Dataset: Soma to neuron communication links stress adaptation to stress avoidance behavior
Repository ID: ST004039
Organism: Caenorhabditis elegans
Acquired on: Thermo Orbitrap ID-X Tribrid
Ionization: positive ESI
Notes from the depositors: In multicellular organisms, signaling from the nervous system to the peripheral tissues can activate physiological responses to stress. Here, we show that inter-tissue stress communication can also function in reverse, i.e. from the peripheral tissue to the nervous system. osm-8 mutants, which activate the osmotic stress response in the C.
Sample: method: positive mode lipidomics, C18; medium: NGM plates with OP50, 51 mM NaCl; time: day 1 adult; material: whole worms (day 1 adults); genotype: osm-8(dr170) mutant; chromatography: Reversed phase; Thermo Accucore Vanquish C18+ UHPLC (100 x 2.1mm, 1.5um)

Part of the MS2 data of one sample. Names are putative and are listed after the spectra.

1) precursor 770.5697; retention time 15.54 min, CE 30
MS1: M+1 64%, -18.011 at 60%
[95.085, 20 "C7H11+" | 277.121, 19 | 511.039, 19 | 593.437, 18 | 629.549, 100 "C41H73O4+" | 631.996, 19 | 681.356, 19]
2) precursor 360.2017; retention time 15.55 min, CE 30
[88.112, 100 "C5H14N+" | 113.060, 26 "C6H9O2+" | 135.073, 29 | 229.102, 25 | 254.930, 26]
3) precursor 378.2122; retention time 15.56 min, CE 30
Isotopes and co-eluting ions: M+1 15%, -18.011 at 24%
[55.018, 11 "C3H3O+" | 55.054, 30 "C4H7+" | 57.033, 47 "C3H5O+" | 59.049, 28 "C3H7O+" | 59.060, 43 | 60.081, 24 | 67.054, 13 "C5H7+" | 69.034, 13 "C4H5O+" | 69.070, 16 "C5H9+" | 71.049, 29 "C4H7O+" | 73.065, 17 "C4H9O+" | 74.096, 77 | 75.044, 10 "C3H7O2+" | 83.049, 13 "C5H7O+" | 85.028, 10 "C4H5O2+" | 85.065, 28 "C5H9O+" | 87.044, 27 "C4H7O2+" | 88.112, 82 | 89.060, 14 "C4H9O2+" | 95.085, 21 "C7H11+" | 97.065, 94 "C6H9O+" | 99.044, 100 "C5H7O2+" | 99.080, 13 "C6H11O+" | 101.059, 45 "C5H9O2+" | 109.065, 16 "C7H9O+" | 109.101, 18 "C8H13+" | 111.080, 35 "C7H11O+" | 113.059, 46 "C6H9O2+" | 115.075, 43 "C6H11O2+" | 123.080, 47 "C8H11O+" | 125.060, 13 "C7H9O2+" | 131.070, 25 "C6H11O3+" | 137.096, 14 "C9H13O+" | 141.091, 29 "C8H13O2+" | 142.098, 18 | 157.086, 14 "C8H13O3+"]
4) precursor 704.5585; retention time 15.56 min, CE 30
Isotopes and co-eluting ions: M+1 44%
[85.101, 50 "C6H13+" | 87.096, 7 | 133.085, 7 | 343.384, 8 | 563.541, 100 "C37H71O3+"]
5) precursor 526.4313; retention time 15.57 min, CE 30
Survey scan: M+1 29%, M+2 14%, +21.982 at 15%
[88.112, 28 | 89.060, 87 | 97.065, 15 "C6H9O+" | 133.086, 100 | 177.113, 21 | 327.203, 37]
6) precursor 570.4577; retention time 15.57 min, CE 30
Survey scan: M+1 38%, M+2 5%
[88.112, 21 | 89.060, 87 "C4H9O2+" | 102.128, 17 | 133.086, 100 "C6H13O3+" | 177.113, 29 "C8H17O4+" | 191.055, 21 "C7H11O6+" | 245.875, 12 | 288.061, 12 | 417.379, 13 | 545.771, 12]
7) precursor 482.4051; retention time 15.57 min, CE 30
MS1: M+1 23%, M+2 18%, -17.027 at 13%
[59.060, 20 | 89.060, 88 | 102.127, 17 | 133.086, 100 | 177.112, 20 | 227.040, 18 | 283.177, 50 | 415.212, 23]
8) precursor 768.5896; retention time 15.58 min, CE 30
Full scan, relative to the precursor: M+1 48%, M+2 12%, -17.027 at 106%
[83.086, 60 "C6H11+" | 85.101, 21 "C6H13+" | 97.101, 61 "C7H13+" | 111.117, 25 "C8H15+" | 164.008, 36 | 290.203, 20 | 627.572, 100 "C42H75O3+" | 628.566, 57 "C41H74NO3+"]
9) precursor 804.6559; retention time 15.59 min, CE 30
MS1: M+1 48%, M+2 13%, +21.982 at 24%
[84.977, 4 | 184.073, 6 | 238.254, 4 "C16H32N+" | 250.253, 21 "C17H32N+" | 251.237, 8 "C17H31O+" | 268.263, 47 "C17H34NO+" | 286.275, 20 | 356.354, 4 | 588.574, 8 | 606.584, 20 | 624.592, 100 "C39H78NO4+" | 625.597, 13 | 642.601, 9 "C39H80NO5+"]
10) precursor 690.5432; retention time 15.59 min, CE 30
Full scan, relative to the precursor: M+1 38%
[81.070, 4 "C6H9+" | 95.085, 7 "C7H11+" | 97.101, 4 "C7H13+" | 109.101, 4 "C8H13+" | 294.316, 6 | 299.258, 100 "C18H35O3+" | 392.291, 15 "C20H43NO4P+"]
11) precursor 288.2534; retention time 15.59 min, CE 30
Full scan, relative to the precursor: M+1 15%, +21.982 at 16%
[88.076, 58 "C4H10NO+" | 106.086, 100 "C4H12NO2+" | 177.903, 13 | 227.202, 26 | 288.252, 26 "C16H34NO3+ precursor"]
12) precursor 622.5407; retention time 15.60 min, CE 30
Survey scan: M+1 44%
[88.112, 62 | 109.101, 62 "C8H13+" | 316.980, 44 | 587.503, 100 "C38H67O4+ (H2O + NH3 lost)"]
13) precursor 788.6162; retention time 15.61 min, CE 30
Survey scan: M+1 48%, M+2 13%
[184.073, 100 "C5H15NO4P+"]
14) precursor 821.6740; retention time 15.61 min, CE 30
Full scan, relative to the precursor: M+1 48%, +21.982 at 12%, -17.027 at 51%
[184.073, 100 "C5H15NO4P+"]
15) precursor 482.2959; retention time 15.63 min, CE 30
[59.061, 17 | 89.060, 100 "C4H9O2+" | 129.104, 20 | 133.086, 88 "C6H13O3+" | 177.111, 33 "C8H17O4+" | 210.125, 17 "C12H18O3+•" | 271.746, 18 | 283.176, 52 "C12H27O7+"]
16) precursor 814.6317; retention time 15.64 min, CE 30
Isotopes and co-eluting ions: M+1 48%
[184.073, 100 "C5H15NO4P+"]
17) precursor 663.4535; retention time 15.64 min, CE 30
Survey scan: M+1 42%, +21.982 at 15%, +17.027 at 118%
[439.203, 25 "C26H32O4P+" | 495.266, 100 "C30H40O4P+" | 496.270, 4 | 551.328, 55 "C34H48O4P+" | 607.391, 21 "C38H56O4P+ (C4H8 lost)"]
18) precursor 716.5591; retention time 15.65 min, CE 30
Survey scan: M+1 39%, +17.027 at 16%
[89.059, 54 | 133.086, 68 | 234.994, 40 | 325.274, 66 "C20H37O3+" | 339.289, 100 "C21H39O3+" | 583.901, 37 | 709.325, 33]

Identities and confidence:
1 (770.5697): phosphatidylethanolamine; PE 38:3; C43H80NO8P; [M+H]+. Sum composition; the individual chains are not resolved.
2 (360.2017): Ion formula C17H30NO7+; adduct and structure open. Another ion of the same compound would help confirm this.
3 (378.2122): Ion formula C17H32NO8+; adduct and structure open. Confidence 0.96.
4 (704.5585): Ion formula C39H79NO7P+; adduct and structure open. Class: Glycerophospholipids.
5 (526.4313): Ion formula C27H60NO8+; adduct and structure open. Class: Organooxygen compounds.
6 (570.4577): Ion formula C29H64NO9+; adduct and structure open. Class: Organooxygen compounds. Confidence 0.97.
7 (482.4051): C25H56NO7+; most likely C25H52O7 as [M+NH4]+. No structure assigned. Class: Organooxygen compounds. Confidence 0.91.
Ranked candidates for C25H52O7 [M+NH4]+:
- CCCCCCCCCCCCCOCCOCCOCCOCCOCCOCCO, p=28%
- CCCCCCCCCCCC(C)OCCOCCOCCOCCOCCOCCO (in silico), p=6%
- not listed, p=66%
8 (768.5896): Ion formula C44H83NO7P+; adduct and structure open. Class: Glycerophospholipids.
9 (804.6559): [M+H]+ of HexCer 39:0;O4, C45H89NO10.
10 (690.5432): C38H77NO7P+; most likely C38H76NO7P as [M+H]+. No structure assigned. Class: Glycerophospholipids.
11 (288.2534): [M+H]+ of C16H33NO3: Lauryl diethanolamide, CCCCCCCCCCCC(=O)N(CCO)CCO, or an isomer much like it. Class: Fatty Acyls. Confidence 0.99.
Ranked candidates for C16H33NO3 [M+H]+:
- Lauryl diethanolamide, CCCCCCCCCCCC(=O)N(CCO)CCO, p=16%
- not listed, p=84%
12 (622.5407): Ion formula C38H72NO5+; adduct and structure open.
13 (788.6162): C44H87NO8P+; most likely C44H86NO8P as [M+H]+. No structure assigned. Class: Glycerophospholipids.
14 (821.6740): Ion formula C45H94N2O8P+; adduct and structure open. Class: Glycerophospholipids.
15 (482.2959): Ion formula C22H44NO10+; adduct and structure open. Confidence 0.97.
16 (814.6317): C46H89NO8P+; most likely C46H88NO8P as [M+H]+. No structure assigned. Class: Glycerophospholipids. Confidence 1.00.
17 (663.4535): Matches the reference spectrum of Tris(2,4-di-tert-butylphenyl)phosphate. Formula C42H63O4P, ion [M+H]+, structure CC(C)(C)c1ccc(OP(=O)(Oc2ccc(C(C)(C)C)cc2C(C)(C)C)Oc2ccc(C(C)(C)C)cc2C(C)(C)C)c(C(C)(C)C)c1. Stereochemistry is not determined. Compound class: Organic phosphoric acids and derivatives.
18 (716.5591): Ion formula C40H79NO7P+; adduct and structure open. Class: Glycerophospholipids. Confidence 0.95.
